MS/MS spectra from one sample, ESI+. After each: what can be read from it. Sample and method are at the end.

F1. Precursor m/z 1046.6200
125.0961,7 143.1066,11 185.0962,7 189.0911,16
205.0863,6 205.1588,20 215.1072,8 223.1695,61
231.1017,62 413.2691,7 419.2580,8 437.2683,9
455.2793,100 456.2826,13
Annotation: Likely formula C30H42O7 ([2M+NH4]+, ion C60H88NO14+). This ion alone may not settle the call. It comes off at 12.5 min.
Peak formulas, by exact mass: 125.0961 C8H13O+; 143.1066 C8H15O2+; 185.0962 C13H13O+; 189.0911 C12H13O2+; 205.0863 C12H13O3+; 205.1588 C14H21O+; 215.1072 C14H15O2+; 223.1695 C14H23O2+; 231.1017 C14H15O3+; 413.2691 C26H37O4+; 419.2580 C28H35O3+; 437.2683 C28H37O4+; 455.2793 C28H39O5+

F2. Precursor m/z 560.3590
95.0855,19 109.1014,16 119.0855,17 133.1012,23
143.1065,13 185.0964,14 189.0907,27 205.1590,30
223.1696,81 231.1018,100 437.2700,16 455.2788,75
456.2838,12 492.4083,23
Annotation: Likely formula C32H46O7 ([M+NH4]+, ion C32H50NO7+). It comes off at 12.4 min.
Peak formulas, by exact mass: 95.0855 C7H11+; 109.1014 C8H13+; 119.0855 C9H11+; 133.1012 C10H13+; 143.1065 C8H15O2+; 185.0964 C13H13O+; 189.0907 C12H13O2+; 205.1590 C14H21O+; 223.1696 C14H23O2+; 231.1018 C14H15O3+; 455.2788 C28H39O5+ (loss of C4H11NO2)
Candidates for C32H46O7 [M+NH4]+, with the chance of each: CC=C(C)C(OC(=O)CCC)C(C)C1=CC(=O)C2=C(OC3(C)CCC4OC(C(C)(C)O)CCC4(C)C3C2)C1=O: 22%; something else: 78%

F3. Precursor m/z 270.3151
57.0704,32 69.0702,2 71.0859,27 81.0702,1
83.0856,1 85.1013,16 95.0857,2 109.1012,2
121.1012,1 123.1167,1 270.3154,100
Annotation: Ion formula C18H40N+; adduct and structure open. Class: Organonitrogen compounds. It comes off at 12.6 min.
Peak formulas, by exact mass: 57.0704 C4H9+; 69.0702 C5H9+; 71.0859 C5H11+ (loss of C13H29N); 83.0856 C6H11+ (loss of C12H29N); 85.1013 C6H13+ (loss of C12H27N); 270.3154 precursor

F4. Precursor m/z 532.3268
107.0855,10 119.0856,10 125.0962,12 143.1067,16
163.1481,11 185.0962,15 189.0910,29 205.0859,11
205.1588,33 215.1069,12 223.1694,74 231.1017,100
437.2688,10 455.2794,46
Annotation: Likely formula C30H42O7 ([M+NH4]+, ion C30H46NO7+). It comes off at 12.5 min.
Peak formulas, by exact mass: 107.0855 C8H11+; 119.0856 C9H11+; 125.0962 C8H13O+; 143.1067 C8H15O2+; 163.1481 C12H19+; 185.0962 C13H13O+; 189.0910 C12H13O2+; 205.0859 C12H13O3+; 205.1588 C14H21O+; 215.1069 C14H15O2+; 223.1694 C14H23O2+; 231.1017 C14H15O3+; 437.2688 C28H37O4+ (loss of C2H9NO3); 455.2794 C28H39O5+ (loss of C2H7NO2)
Candidates for C30H42O7 [M+NH4]+, with the chance of each: Stemphone C, CC=C(C)C(OC(C)=O)C(C)C1=CC(=O)C2=C(OC3(C)CCC4OC(C(C)(C)O)CCC4(C)C3C2)C1=O: 43%; Anhydrocochlioquinone A, CCC(C)C(OC(C)=O)C(C)C1=CC(=O)C2=C(OC3C(=C2)C2(C)CCC(C(C)(C)O)OC2CC3C)C1=O: 6%; something else: 51%

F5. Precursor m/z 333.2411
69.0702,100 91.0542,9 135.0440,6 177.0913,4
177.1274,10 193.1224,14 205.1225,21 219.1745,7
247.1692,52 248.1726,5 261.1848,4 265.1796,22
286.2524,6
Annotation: Ion formula C19H34NaO3+; adduct and structure open. This ion alone may not settle the call. It comes off at 12.6 min.
Peak formulas, by exact mass: 69.0702 C5H9+; 91.0542 C7H7+; 177.1274 C12H17O+ (loss of C7H17NaO2); 193.1224 C12H17O2+ (loss of C7H17NaO); 219.1745 C15H23O+ (loss of C4H11NaO2)

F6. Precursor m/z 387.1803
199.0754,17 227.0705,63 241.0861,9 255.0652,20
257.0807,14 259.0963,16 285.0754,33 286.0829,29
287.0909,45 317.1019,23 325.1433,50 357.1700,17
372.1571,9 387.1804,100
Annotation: Ion formula C22H27O6+; adduct and structure open. It comes off at 12.4 min.
Peak formulas, by exact mass: 199.0754 C13H11O2+ (loss of C9H16O4); 227.0705 C14H11O3+ (loss of C8H16O3); 241.0861 C15H13O3+ (loss of C7H14O3); 255.0652 C15H11O4+ (loss of C7H16O2); 257.0807 C15H13O4+ (loss of C7H14O2); 259.0963 C15H15O4+ (loss of C7H12O2); 285.0754 C16H13O5+ (loss of C6H14O); 286.0829 C16H14O5+•; 287.0909 C16H15O5+ (loss of C6H12O); 317.1019 C17H17O6+ (loss of C5H10); 325.1433 C20H21O4+ (loss of C2H6O2); 357.1700 C21H25O5+ (loss of CH2O); 372.1571 C21H24O6+•; 387.1804 precursor

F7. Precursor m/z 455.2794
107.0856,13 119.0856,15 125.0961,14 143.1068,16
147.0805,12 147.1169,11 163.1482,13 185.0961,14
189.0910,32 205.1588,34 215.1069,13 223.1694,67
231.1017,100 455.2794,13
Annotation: Ion formula C28H39O5+; adduct and structure open. It comes off at 12.4 min.
Peak formulas, by exact mass: 107.0856 C8H11+; 119.0856 C9H11+; 125.0961 C8H13O+; 143.1068 C8H15O2+; 147.0805 C10H11O+; 147.1169 C11H15+; 163.1482 C12H19+; 185.0961 C13H13O+; 189.0910 C12H13O2+; 205.1588 C14H21O+; 215.1069 C14H15O2+; 223.1694 C14H23O2+; 231.1017 C14H15O3+; 455.2794 precursor

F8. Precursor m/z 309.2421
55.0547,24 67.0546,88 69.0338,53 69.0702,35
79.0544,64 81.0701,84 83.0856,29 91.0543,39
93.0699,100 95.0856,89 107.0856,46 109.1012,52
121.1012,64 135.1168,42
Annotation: Ion formula C19H33O3+; adduct and structure open. It comes off at 12.5 min.
Peak formulas, by exact mass: 55.0547 C4H7+; 67.0546 C5H7+; 69.0338 C4H5O+; 69.0702 C5H9+; 79.0544 C6H7+; 81.0701 C6H9+; 83.0856 C6H11+; 91.0543 C7H7+; 93.0699 C7H9+; 95.0856 C7H11+; 107.0856 C8H11+; 109.1012 C8H13+; 121.1012 C9H13+ (loss of C10H20O3); 135.1168 C10H15+ (loss of C9H18O3)

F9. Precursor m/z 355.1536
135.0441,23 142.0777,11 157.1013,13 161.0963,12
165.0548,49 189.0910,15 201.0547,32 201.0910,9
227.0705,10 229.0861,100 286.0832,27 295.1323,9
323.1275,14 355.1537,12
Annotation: Ion formula C21H23O5+; adduct and structure open. Class: Coumarins and derivatives. It comes off at 12.4 min.
Peak formulas, by exact mass: 135.0441 C8H7O2+; 142.0777 C11H10+•; 157.1013 C12H13+ (loss of C9H10O5); 161.0963 C11H13O+ (loss of C10H10O4); 165.0548 C9H9O3+ (loss of C12H14O2); 189.0910 C12H13O2+ (loss of C9H10O3); 201.0547 C12H9O3+ (loss of C9H14O2); 201.0910 C13H13O2+ (loss of C8H10O3); 227.0705 C14H11O3+ (loss of C7H12O2); 229.0861 C14H13O3+ (loss of C7H10O2); 286.0832 C16H14O5+•; 295.1323 C19H19O3+ (loss of C2H4O2); 323.1275 C20H19O4+ (loss of CH4O); 355.1537 precursor

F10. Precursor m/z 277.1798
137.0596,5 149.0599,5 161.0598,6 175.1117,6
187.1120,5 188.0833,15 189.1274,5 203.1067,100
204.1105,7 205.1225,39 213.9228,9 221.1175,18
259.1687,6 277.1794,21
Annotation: Ion formula C17H25O3+; adduct and structure open. May be an in-source fragment. It comes off at 12.6 min.
Peak formulas, by exact mass: 137.0596 C8H9O2+ (loss of C9H16O); 149.0599 C9H9O2+ (loss of C8H16O); 161.0598 C10H9O2+ (loss of C7H16O); 175.1117 C12H15O+ (loss of C5H10O2); 187.1120 C13H15O+ (loss of C4H10O2); 188.0833 C12H12O2+•; 189.1274 C13H17O+ (loss of C4H8O2); 203.1067 C13H15O2+ (loss of C4H10O); 205.1225 C13H17O2+ (loss of C4H8O); 221.1175 C13H17O3+ (loss of C4H8); 259.1687 C17H23O2+ (loss of H2O); 277.1794 precursor

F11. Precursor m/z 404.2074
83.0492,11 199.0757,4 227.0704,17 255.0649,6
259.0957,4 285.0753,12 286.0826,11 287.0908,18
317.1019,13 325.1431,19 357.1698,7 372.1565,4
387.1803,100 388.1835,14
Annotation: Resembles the [M+NH4]+ spectrum of Schisandrin B (COc1cc2c(c(OC)c1OC)-c1c(cc3c(c1OC)OCO3)CC(C)C(C)C2, m/z 418.2224); the precursor differs by -CH2. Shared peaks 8, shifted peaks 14. That gives C22H26O6 ([M+NH4]+). Reads as one CH2 fewer (demethylated form or lower homolog). The formula is firmer than the structure. It comes off at 12.2 min.
Peak formulas, by exact mass: 199.0757 C13H11O2+; 227.0704 C14H11O3+ (loss of C8H19NO3); 259.0957 C15H15O4+ (loss of C7H15NO2); 286.0826 C16H14O5+•; 287.0908 C16H15O5+ (loss of C6H15NO); 317.1019 C17H17O6+ (loss of C5H13N); 325.1431 C20H21O4+ (loss of C2H9NO2); 357.1698 C21H25O5+ (loss of CH5NO); 387.1803 C22H27O6+ (loss of NH3)

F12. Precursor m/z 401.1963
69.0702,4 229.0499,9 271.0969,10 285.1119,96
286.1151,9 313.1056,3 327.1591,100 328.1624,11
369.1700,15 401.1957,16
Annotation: Likely formula C23H28O6 ([M+H]+, ion C23H29O6+). It comes off at 12.4 min.
Peak formulas, by exact mass: 229.0499 C13H9O4+ (loss of C10H20O2); 271.0969 C16H15O4+ (loss of C7H14O2); 285.1119 C17H17O4+ (loss of C6H12O2); 327.1591 C20H23O4+ (loss of C3H6O2); 369.1700 C22H25O5+ (loss of CH4O); 401.1957 precursor

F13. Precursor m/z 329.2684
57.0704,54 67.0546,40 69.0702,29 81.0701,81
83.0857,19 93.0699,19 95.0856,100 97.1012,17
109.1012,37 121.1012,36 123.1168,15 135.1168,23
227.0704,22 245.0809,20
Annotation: Likely formula C19H36O4 ([M+H]+, ion C19H37O4+). Class: Fatty Acyls. It comes off at 12.7 min.
Peak formulas, by exact mass: 57.0704 C4H9+; 67.0546 C5H7+; 69.0702 C5H9+; 81.0701 C6H9+; 83.0857 C6H11+; 93.0699 C7H9+; 95.0856 C7H11+; 97.1012 C7H13+; 109.1012 C8H13+; 121.1012 C9H13+; 123.1168 C9H15+; 135.1168 C10H15+ (loss of C9H22O4)

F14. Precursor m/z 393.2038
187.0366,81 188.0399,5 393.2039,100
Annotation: Likely formula C23H30O4 ([M+Na]+, ion C23H30NaO4+). It comes off at 12.3 min.
Peak formulas, by exact mass: 187.0366 C9H8NaO3+; 393.2039 precursor

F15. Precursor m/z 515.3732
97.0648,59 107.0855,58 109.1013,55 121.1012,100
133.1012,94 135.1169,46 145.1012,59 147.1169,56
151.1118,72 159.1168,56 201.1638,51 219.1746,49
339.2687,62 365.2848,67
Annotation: Likely formula C32H50O5 ([M+H]+, ion C32H51O5+). It comes off at 12.3 min.
Peak formulas, by exact mass: 97.0648 C6H9O+; 107.0855 C8H11+; 109.1013 C8H13+; 121.1012 C9H13+; 133.1012 C10H13+; 135.1169 C10H15+; 145.1012 C11H13+; 147.1169 C11H15+; 151.1118 C10H15O+; 159.1168 C12H15+; 201.1638 C15H21+; 219.1746 C15H23O+; 339.2687 C24H35O+ (loss of C8H16O4); 365.2848 C26H37O+ (loss of C6H14O4)
Candidates, with the chance of each: Alisol B 23-acetate, CC(=O)OC(CC(C)C1=C2CC(O)C3C4(C)CCC(=O)C(C)(C)C4CCC3(C)C2(C)CC1)C1OC1(C)C as [M+H]+: 6%; alisol A 24-acetate, CC(=O)OC(C(O)CC(C)C1=C2CC(O)C3C4(C)CCC(=O)C(C)(C)C4CCC3(C)C2(C)CC1)C(C)(C)O as [M+H-H2O]+: 6%; something else: 88%

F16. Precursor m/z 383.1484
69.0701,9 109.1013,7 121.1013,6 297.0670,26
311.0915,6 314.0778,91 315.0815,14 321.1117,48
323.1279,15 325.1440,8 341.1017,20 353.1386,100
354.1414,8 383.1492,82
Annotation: Ion formula C22H23O6+; adduct and structure open. Class: Tannins. It comes off at 12.7 min.
Peak formulas, by exact mass: 69.0701 C5H9+; 109.1013 C8H13+; 121.1013 C9H13+; 311.0915 C18H15O5+ (loss of C4H8O); 314.0778 C17H14O6+•; 321.1117 C20H17O4+ (loss of C2H6O2); 323.1279 C20H19O4+ (loss of C2H4O2); 325.1440 C20H21O4+ (loss of C2H2O2); 341.1017 C19H17O6+ (loss of C3H6); 353.1386 C21H21O5+ (loss of CH2O); 383.1492 precursor
Candidates for C22H24O7 [M+H-H2O]+, with the chance of each: Gomisin R, COc1c2c(cc3c1-c1c(cc4c(c1OC)OCO4)C(O)C(C)C(C)C3)OCO2: 15%; something else: 85%

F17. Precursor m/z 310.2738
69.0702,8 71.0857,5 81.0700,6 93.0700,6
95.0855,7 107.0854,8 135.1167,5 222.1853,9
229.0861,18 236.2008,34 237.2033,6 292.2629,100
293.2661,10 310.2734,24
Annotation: Ion formula C19H36NO2+; adduct and structure open. It comes off at 12.3 min.
Peak formulas, by exact mass: 69.0702 C5H9+; 71.0857 C5H11+; 81.0700 C6H9+; 93.0700 C7H9+; 95.0855 C7H11+; 107.0854 C8H11+; 135.1167 C10H15+ (loss of C9H21NO2); 222.1853 C14H24NO+ (loss of C5H12O); 236.2008 C15H26NO+ (loss of C4H10O); 292.2629 C19H34NO+ (loss of H2O); 310.2734 precursor

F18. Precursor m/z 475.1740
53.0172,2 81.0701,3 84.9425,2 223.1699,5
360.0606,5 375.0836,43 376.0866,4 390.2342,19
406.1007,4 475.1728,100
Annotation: Unknown. It comes off at 12.5 min.

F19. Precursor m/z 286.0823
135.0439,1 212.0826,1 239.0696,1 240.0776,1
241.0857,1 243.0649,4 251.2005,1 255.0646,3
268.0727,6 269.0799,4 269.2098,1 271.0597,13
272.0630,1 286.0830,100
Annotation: Tentative composition C14H12N3O4+. It comes off at 12.3 min.
Peak formulas, by exact mass: 135.0439 C8H7O2+ (loss of C6H5N3O2); 212.0826 C12H10N3O+ (loss of C2H2O3); 240.0776 C13H10N3O2+ (loss of CH2O2); 255.0646 C13H9N3O3+•; 268.0727 C14H10N3O3+ (loss of H2O); 269.0799 C14H11N3O3+•; 271.0597 C13H9N3O4+•; 286.0830 precursor

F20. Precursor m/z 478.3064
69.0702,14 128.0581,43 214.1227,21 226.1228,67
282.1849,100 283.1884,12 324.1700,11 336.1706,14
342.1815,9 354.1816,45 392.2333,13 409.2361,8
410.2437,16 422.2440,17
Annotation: Likely formula C29H39N3O3 ([M+H]+, ion C29H40N3O3+). It comes off at 12.8 min.
Peak formulas, by exact mass: 69.0702 C5H9+; 214.1227 C14H16NO+; 226.1228 C15H16NO+; 282.1849 C19H24NO+ (loss of C10H16N2O2); 324.1700 C19H22N3O2+ (loss of C10H18O); 336.1706 C20H22N3O2+ (loss of C9H18O); 342.1815 C19H24N3O3+ (loss of C10H16); 354.1816 C20H24N3O3+ (loss of C9H16); 392.2333 C24H30N3O2+ (loss of C5H10O); 410.2437 C24H32N3O3+ (loss of C5H8); 422.2440 C25H32N3O3+ (loss of C4H8)

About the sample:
Instrument: Q-Exactive plus
Run type: standard
Material: NIH standard mixture
Dose: concentration level 1
Method: MS1 resolution 17K, TOP8
Title: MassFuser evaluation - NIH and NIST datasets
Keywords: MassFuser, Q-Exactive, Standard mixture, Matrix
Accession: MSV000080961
